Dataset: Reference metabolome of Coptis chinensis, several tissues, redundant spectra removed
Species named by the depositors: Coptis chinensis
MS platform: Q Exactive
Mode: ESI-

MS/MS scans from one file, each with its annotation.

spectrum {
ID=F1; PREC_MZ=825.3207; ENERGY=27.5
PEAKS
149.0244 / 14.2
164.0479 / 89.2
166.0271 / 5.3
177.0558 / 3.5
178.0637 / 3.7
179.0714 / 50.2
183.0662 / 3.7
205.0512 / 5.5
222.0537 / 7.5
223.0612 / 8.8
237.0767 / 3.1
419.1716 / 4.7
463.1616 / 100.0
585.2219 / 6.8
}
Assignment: Unknown.

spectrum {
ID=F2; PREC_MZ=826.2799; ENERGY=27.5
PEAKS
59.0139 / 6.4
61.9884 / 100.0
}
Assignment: No confident match or formula.

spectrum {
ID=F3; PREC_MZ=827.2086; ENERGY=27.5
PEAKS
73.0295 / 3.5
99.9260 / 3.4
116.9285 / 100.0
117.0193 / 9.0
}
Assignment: No confident match or formula.

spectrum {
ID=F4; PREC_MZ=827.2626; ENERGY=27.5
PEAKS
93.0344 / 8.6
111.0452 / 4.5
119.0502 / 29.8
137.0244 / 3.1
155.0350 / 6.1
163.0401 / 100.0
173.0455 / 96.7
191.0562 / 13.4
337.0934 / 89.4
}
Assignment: Not annotated.

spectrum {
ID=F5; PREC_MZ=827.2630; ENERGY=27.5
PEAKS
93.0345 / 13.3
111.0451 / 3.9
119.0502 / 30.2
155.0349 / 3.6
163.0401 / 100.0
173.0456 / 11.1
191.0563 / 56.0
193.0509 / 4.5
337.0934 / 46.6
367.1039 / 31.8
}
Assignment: No annotation.

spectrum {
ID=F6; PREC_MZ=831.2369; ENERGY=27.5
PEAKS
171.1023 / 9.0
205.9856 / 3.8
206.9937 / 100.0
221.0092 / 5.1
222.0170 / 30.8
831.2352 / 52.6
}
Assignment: No confident match or formula.

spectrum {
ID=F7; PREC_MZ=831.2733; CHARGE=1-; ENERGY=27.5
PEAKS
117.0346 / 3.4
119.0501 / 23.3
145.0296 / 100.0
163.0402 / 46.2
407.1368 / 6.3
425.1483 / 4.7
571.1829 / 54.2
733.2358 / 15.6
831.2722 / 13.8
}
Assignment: The ion is C40H47O19-.
Peak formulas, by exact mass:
- 831.2722 C40H47O19- precursor
- 733.2358 C35H41O17- (loss of C5H6O2)
- 571.1829 C29H31O12-
- 407.1368 C20H23O9-
- 163.0402 C9H7O3-
- 145.0296 C9H5O2-
- 119.0501 C8H7O-

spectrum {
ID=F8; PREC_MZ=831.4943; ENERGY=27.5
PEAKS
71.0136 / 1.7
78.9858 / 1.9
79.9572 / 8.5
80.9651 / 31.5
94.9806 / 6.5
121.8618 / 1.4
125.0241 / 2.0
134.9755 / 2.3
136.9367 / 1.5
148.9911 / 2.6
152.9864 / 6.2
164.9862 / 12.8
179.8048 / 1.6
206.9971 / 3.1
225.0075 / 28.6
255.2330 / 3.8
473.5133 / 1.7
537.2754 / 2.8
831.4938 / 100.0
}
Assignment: No annotation.
